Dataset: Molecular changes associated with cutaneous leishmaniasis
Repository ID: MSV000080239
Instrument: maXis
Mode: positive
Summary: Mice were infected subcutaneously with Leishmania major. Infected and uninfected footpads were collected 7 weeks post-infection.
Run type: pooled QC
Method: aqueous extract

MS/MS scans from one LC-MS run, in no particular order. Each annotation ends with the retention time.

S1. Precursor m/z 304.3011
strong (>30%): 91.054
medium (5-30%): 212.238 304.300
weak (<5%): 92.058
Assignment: Benzododecinium, CCCCCCCCCCCC[N+](C)(C)Cc1ccccc1 or a close isomer (C21H38N, [M]+). Likely class: Benzene and substituted derivatives. (p = 0.97). tR 3.58 min.
Chance of each structure for C21H38N [M]+: 0.97 Benzododecinium, CCCCCCCCCCCC[N+](C)(C)Cc1ccccc1; 0.03 none of these
Annotated peaks: 91.054: C7H7+; 212.238: C14H30N+; 304.300: C21H38N+ (precursor)

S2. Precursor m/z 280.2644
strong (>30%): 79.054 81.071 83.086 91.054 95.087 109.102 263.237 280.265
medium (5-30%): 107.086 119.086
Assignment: The ion is C18H34NO+. (p = 0.99). tR 4.66 min.
Annotated peaks: 79.054: C6H7+; 81.071: C6H9+; 83.086: C6H11+; 91.054: C7H7+; 95.087: C7H11+; 107.086: C8H11+; 109.102: C8H13+; 119.086: C9H11+; 263.237: C18H31O+; 280.265: C18H34NO+ (precursor)

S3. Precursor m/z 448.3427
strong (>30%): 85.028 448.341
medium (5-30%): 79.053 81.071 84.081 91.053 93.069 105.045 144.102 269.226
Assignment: The ion is C27H46NO4+. Likely class: Fatty Acyls. (p = 0.97). tR 3.76 min.
Annotated peaks: 79.053: C6H7+; 81.071: C6H9+; 84.081: C5H10N+; 85.028: C4H5O2+; 91.053: C7H7+; 93.069: C7H9+; 144.102: C7H14NO2+; 269.226: C20H29+; 448.341: C27H46NO4+ (precursor)

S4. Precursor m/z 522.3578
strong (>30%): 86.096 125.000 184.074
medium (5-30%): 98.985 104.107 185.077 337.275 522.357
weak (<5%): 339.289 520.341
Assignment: LPC 18:1, C26H52NO7P, [M+H]+; lysophosphatidylcholine by its class-specific fragments. tR 4.13 min.
Annotated peaks: 86.096: C5H12N+; 98.985: H4O4P+; 104.107: C5H14NO+; 125.000: C2H6O4P+; 337.275: C21H37O3+; 522.357: C26H53NO7P+ (precursor)

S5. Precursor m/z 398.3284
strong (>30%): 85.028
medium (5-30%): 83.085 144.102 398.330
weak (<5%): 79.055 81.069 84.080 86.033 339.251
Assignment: Lipid: CAR 16:1 (C23H43NO4, [M+H]+). tR 3.62 min.
Annotated peaks: 83.085: C6H11+; 85.028: C4H5O2+; 144.102: C7H14NO2+; 398.330: C23H44NO4+ (precursor)

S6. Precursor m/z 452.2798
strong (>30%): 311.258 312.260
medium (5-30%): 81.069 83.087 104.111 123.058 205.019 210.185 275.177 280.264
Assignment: Fragments are those of a lysophosphatidylethanolamine. Mass fits LPE 16:1, C21H42NO7P, as [M+H]+. tR 3.59 min.
Annotated peaks: 81.069: C6H9+; 83.087: C6H11+; 210.185: C13H24NO+; 275.177: C14H28O3P+; 280.264: C18H34NO+; 311.258: C19H35O3+

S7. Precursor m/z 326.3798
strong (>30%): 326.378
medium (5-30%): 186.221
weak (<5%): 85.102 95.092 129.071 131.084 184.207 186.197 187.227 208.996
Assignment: Didecyl-dimethylammonium, CCCCCCCCCC[N+](C)(C)CCCCCCCCCC or a close isomer (C22H48N, [M]+). Likely class: Organonitrogen compounds. (p = 0.94). tR 4.22 min.
Chance of each structure for C22H48N [M]+: 0.94 Didecyl-dimethylammonium, CCCCCCCCCC[N+](C)(C)CCCCCCCCCC; 0.06 none of these
Annotated peaks: 85.102: C6H13+; 184.207: C12H26N+; 186.221: C12H28N+; 326.378: C22H48N+ (precursor)

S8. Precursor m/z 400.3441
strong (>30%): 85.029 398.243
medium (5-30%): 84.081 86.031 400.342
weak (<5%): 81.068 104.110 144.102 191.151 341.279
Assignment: The ion is C23H46NO4+. Likely class: Fatty Acyls. (p = 0.96). tR 3.86 min.
Annotated peaks: 84.081: C5H10N+; 85.029: C4H5O2+; 400.342: C23H46NO4+ (precursor)

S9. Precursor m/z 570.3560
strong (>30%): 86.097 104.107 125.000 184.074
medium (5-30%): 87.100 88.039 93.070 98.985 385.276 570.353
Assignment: [M+H]+ of LPC 22:5, C30H52NO7P (rule-based lipid annotation). Double-bond position and branching are not determined. tR 4.24 min.
Annotated peaks: 86.097: C5H12N+; 88.039: C3H6NO2+; 93.070: C7H9+; 98.985: H4O4P+; 104.107: C5H14NO+; 125.000: C2H6O4P+; 570.353: C30H53NO7P+ (precursor)

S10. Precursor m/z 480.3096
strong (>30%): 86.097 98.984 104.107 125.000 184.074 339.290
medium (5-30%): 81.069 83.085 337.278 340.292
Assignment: The ion is C23H47NO7P+. Likely class: Glycerophospholipids. (p = 0.94). tR 3.95 min.
Annotated peaks: 81.069: C6H9+; 83.085: C6H11+; 86.097: C5H12N+; 98.984: H4O4P+; 104.107: C5H14NO+; 125.000: C2H6O4P+; 337.278: C21H37O3+; 339.290: C21H39O3+

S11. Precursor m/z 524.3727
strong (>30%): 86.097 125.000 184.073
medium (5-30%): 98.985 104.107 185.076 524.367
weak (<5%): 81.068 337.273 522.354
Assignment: Level 3: LPC 18:0 | C26H54NO7P | [M+H]+. tR 4.20 min.
Annotated peaks: 86.097: C5H12N+; 98.985: H4O4P+; 104.107: C5H14NO+; 125.000: C2H6O4P+; 184.073: C5H15NO4P+; 524.367: C26H55NO7P+ (precursor)

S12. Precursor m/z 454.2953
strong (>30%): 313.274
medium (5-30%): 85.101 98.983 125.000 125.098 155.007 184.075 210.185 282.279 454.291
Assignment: Ion formula probably C21H45NO7P+. Likely class: Glycerophospholipids. (p = 0.55). tR 3.82 min.
Annotated peaks: 85.101: C6H13+; 98.983: H4O4P+; 125.000: C2H6O4P+; 210.185: C13H24NO+; 282.279: C18H36NO+; 313.274: C19H37O3+; 454.291: C21H45NO7P+ (precursor)

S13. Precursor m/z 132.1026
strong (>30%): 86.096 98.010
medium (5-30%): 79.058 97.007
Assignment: Likely formula C6H13NO2 ([M+H]+, ion C6H14NO2+). Likely class: Carboxylic acids and derivatives. (p = 0.96). tR 5.71 min.
Chance of each structure for C6H13NO2 [M+H]+: 0.34 Leucine, CC(C)CC(N)C(=O)O; 0.05 Isoleucine, CCC(C)C(N)C(=O)O; 0.61 none of these
Annotated peaks: 86.096: C5H12N+

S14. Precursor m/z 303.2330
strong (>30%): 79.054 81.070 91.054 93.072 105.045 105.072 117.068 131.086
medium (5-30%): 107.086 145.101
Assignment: Level 4: C20H31O2+. tR 4.14 min.
Annotated peaks: 79.054: C6H7+; 81.070: C6H9+; 91.054: C7H7+; 105.072: C8H9+; 107.086: C8H11+; 117.068: C9H9+; 131.086: C10H11+; 145.101: C11H13+

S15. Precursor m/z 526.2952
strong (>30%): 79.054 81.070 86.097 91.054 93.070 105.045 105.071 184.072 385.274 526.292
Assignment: The ion is C27H45NO7P+. Likely class: Glycerophospholipids. (p = 0.99). tR 3.72 min.
Annotated peaks: 79.054: C6H7+; 81.070: C6H9+; 86.097: C5H12N+; 91.054: C7H7+; 93.070: C7H9+; 105.071: C8H9+; 184.072: C5H15NO4P+; 385.274: C25H37O3+; 526.292: C27H45NO7P+ (precursor)

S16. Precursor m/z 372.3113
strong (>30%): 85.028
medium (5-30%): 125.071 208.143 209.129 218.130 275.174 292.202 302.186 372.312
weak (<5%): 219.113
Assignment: The ion is C21H42NO4+. Likely class: Fatty Acyls. (p = 0.91). tR 3.48 min.
Annotated peaks: 85.028: C4H5O2+; 372.312: C21H42NO4+ (precursor)

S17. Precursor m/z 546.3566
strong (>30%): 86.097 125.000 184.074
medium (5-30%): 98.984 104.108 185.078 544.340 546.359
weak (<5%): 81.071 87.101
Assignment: LPC 20:3, C28H52NO7P, [M+H]+; lysophosphatidylcholine by its class-specific fragments. tR 3.86 min.
Annotated peaks: 86.097: C5H12N+; 98.984: H4O4P+; 104.108: C5H14NO+; 125.000: C2H6O4P+; 546.359: C28H53NO7P+ (precursor)
